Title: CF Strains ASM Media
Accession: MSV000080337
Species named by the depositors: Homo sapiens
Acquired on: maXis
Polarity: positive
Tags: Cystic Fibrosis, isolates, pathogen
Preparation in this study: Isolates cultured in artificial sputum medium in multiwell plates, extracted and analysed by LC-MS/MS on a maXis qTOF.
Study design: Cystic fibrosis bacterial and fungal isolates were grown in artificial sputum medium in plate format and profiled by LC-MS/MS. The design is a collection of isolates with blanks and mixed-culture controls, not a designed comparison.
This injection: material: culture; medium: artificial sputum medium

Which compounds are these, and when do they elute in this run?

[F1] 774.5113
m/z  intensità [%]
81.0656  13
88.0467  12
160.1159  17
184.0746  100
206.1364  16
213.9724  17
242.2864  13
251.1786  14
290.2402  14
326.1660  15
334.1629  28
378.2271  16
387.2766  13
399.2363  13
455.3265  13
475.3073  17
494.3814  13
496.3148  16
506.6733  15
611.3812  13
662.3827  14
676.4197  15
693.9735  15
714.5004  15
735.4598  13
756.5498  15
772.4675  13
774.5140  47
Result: phosphatidylcholine; PC 36:8; C44H72NO8P; [M+H]+. Sum composition; the individual chains are not resolved. RT 10.2 min.
Annotated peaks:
- 242.2864 C16H36N+
- 378.2271 C21H32NO5+
- 455.3265 C26H48O4P+
- 662.3827 C36H57NO8P+ (loss of C8H16)
- 774.5140 precursor

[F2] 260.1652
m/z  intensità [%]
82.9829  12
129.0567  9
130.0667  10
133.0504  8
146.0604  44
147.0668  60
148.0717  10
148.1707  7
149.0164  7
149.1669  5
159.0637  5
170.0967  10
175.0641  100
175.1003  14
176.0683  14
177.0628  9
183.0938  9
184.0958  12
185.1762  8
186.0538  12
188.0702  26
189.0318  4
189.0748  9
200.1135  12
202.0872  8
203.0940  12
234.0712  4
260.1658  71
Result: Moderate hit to 2-heptyl-3-hydroxy-4(1H)-Quinolone, CCCCCCCc1[nH]c2ccccc2c(=O)c1O; C16H21NO2 as [M+H]+. The formula is firmer than the structure. (Quinolines and derivatives). RT 7.8 min.
Annotated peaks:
- 146.0604 C9H8NO+ (loss of C7H14O)
- 188.0702 C11H10NO2+ (loss of C5H12)
- 260.1658 precursor

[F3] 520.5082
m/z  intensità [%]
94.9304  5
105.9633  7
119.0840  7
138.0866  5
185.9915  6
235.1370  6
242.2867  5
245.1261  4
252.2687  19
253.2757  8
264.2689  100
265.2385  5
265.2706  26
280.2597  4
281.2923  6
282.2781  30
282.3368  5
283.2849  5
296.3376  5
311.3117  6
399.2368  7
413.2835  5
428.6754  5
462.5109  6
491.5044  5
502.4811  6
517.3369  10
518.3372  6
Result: Level 3: Cer 18:1;O2/16:0 | C34H67NO3 | [M+H-H2O]+. Double-bond positions are not determined. RT 12.6 min.
Annotated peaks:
- 252.2687 C17H34N+
- 264.2689 C18H34N+
- 282.2781 C18H36NO+

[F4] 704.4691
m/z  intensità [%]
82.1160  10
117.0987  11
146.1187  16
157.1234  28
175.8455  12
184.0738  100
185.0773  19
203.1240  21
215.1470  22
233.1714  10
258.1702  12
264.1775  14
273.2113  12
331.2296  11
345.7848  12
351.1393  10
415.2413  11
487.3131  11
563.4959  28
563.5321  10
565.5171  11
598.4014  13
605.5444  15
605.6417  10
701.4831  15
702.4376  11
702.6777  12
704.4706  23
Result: Level 3: PC O-32:8 | C40H66NO7P | [M+H]+. RT 10.5 min.
Annotated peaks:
- 146.1187 C7H16NO2+
- 157.1234 C9H17O2+
- 184.0738 C5H15NO4P+
- 258.1702 C13H24NO4+
- 351.1393 C25H19O2+
- 415.2413 C25H36O3P+
- 598.4014 C36H57NO4P+ (loss of C4H10O3)
- 704.4706 precursor

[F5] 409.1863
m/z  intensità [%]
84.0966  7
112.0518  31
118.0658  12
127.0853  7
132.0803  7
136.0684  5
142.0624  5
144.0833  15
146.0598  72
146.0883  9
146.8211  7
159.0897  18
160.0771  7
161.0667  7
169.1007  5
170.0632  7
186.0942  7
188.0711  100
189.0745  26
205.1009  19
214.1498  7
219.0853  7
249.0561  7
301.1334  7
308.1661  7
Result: Likely formula C22H24N4O4 ([M+H]+, ion C22H25N4O4+). Class: Carboxylic acids and derivatives. RT 0.7 min.
Annotated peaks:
- 118.0658 C8H8N+
- 127.0853 C6H11N2O+
- 132.0803 C9H10N+
- 146.0598 C9H8NO+
- 160.0771 C10H10NO+
- 161.0667 C4H9N4O3+
- 169.1007 C13H13+
- 188.0711 C11H10NO2+
- 205.1009 C16H13+
- 249.0561 C16H9O3+ (loss of C6H16N4O)
- 301.1334 C20H17N2O+ (loss of C2H8N2O3)
- 308.1661 C20H22NO2+ (loss of C2H3N3O2)

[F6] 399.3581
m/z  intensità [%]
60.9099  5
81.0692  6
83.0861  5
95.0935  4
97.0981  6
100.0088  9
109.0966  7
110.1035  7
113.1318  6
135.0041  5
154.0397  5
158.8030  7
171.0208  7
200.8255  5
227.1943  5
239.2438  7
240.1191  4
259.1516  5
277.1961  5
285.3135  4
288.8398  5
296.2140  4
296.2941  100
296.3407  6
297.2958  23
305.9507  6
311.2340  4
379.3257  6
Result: Likely formula C23H46N2O3 ([M+H]+, ion C23H47N2O3+). Class: Carboxylic acids and derivatives. RT 6.7 min.
Annotated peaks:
- 81.0692 C6H9+
- 83.0861 C6H11+
- 113.1318 C8H17+
- 285.3135 C19H41O+ (loss of C4H6N2O2)
- 296.2941 C19H38NO+ (loss of C4H9NO2)
Candidates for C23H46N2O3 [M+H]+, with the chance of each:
- 0.49 pendecamaine, CCCCCCCCCCCCCCCC(=O)NCCC[N+](C)(C)CC(=O)[O-]
- 0.51 something else

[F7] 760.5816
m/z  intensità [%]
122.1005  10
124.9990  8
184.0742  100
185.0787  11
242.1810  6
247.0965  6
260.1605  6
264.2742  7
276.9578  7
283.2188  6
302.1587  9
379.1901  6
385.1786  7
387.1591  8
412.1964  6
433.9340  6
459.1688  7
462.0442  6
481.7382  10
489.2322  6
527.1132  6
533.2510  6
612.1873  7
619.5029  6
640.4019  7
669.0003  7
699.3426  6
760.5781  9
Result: Level 3: PC 34:1 | C42H82NO8P | [M+H]+. RT 6.9 min.
Annotated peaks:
- 124.9990 C2H6O4P+
- 247.0965 C14H15O4+
- 619.5029 C35H72O6P+ (loss of C7H11NO2)
- 760.5781 precursor

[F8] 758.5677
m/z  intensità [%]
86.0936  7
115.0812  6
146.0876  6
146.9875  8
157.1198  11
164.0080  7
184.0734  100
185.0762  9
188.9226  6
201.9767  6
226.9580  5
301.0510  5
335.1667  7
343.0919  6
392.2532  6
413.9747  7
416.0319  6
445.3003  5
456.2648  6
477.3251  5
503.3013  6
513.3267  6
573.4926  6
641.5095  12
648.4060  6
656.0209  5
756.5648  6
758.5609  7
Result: [M+H]+ of PC 34:2, C42H80NO8P (rule-based lipid annotation). RT 11.3 min.
Annotated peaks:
- 184.0734 C5H15NO4P+
- 343.0919 C15H20O7P+
- 758.5609 precursor

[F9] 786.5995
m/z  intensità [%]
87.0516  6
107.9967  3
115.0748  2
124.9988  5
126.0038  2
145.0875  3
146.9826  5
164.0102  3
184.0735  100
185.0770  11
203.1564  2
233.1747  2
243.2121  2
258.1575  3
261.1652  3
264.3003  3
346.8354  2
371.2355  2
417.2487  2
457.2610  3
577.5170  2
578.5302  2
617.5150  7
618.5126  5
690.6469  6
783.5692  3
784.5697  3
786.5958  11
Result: Composition C44H85NO8P+; not identified further. Class: Glycerophospholipids. RT 10.3 min.
Annotated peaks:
- 124.9988 C2H6O4P+
- 184.0735 C5H15NO4P+
- 617.5150 C39H69O5+ (loss of C5H16NO3P)
- 618.5126 C38H68NO5+ (loss of C6H17O3P)
- 786.5958 precursor

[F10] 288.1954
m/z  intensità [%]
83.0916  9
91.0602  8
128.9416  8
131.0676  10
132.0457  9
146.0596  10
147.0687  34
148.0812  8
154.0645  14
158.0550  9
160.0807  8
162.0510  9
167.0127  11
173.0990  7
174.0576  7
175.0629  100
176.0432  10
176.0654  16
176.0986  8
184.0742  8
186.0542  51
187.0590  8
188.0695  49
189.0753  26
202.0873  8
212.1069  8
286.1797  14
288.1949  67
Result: Composition C18H26NO2+; not identified further. Class: Quinolines and derivatives. RT 10.3 min.
Annotated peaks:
- 132.0457 C8H6NO+ (loss of C10H20O)
- 146.0596 C9H8NO+ (loss of C9H18O)
- 154.0645 C11H8N+ (loss of C7H18O2)
- 188.0695 C11H10NO2+ (loss of C7H16)
- 202.0873 C12H12NO2+ (loss of C6H14)
- 288.1949 precursor

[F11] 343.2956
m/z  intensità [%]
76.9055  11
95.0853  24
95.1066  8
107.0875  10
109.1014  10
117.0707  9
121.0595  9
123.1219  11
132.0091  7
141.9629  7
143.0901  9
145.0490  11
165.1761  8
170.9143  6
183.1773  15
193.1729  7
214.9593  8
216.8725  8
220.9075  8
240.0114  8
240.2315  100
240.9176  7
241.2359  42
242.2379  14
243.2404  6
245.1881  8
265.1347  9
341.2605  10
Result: Composition C19H39N2O3+; not identified further. Class: Carboxylic acids and derivatives. RT 5.4 min.
Annotated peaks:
- 95.0853 C7H11+
- 109.1014 C8H13+
- 117.0707 C9H9+
- 121.0595 C3H9N2O3+
- 240.2315 C15H30NO+ (loss of C4H9NO2)
- 245.1881 C12H25N2O3+ (loss of C7H14)

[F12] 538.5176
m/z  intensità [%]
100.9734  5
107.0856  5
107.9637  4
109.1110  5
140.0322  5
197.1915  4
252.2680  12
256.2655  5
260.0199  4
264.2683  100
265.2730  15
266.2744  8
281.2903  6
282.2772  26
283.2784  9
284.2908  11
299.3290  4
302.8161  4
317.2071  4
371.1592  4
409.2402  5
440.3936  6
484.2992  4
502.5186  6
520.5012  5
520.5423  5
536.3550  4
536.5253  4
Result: Head-group and chain ions give ceramide: Cer 18:1;O2/16:0, C34H67NO3, [M+H]+. Double-bond positions are not determined. RT 12.5 min.
Annotated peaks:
- 107.0856 C8H11+
- 197.1915 C13H25O+
- 252.2680 C17H34N+
- 256.2655 C16H34NO+
- 264.2683 C18H34N+
- 282.2772 C18H36NO+
- 299.3290 C20H43O+

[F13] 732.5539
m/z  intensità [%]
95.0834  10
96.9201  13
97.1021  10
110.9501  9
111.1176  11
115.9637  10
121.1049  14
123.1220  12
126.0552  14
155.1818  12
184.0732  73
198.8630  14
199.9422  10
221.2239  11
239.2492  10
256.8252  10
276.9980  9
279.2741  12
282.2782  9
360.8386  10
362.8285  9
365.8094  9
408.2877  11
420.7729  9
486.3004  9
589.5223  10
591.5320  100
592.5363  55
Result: Composition C40H79NO8P+; not identified further. Class: Glycerophospholipids. RT 13.2 min.
Annotated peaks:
- 97.1021 C7H13+
- 111.1176 C8H15+
- 126.0552 C6H8NO2+
- 184.0732 C5H15NO4P+
- 282.2782 C18H36NO+
- 408.2877 C20H43NO5P+
- 589.5223 C38H69O4+ (loss of C2H10NO4P)
- 591.5320 C38H71O4+ (loss of C2H8NO4P)
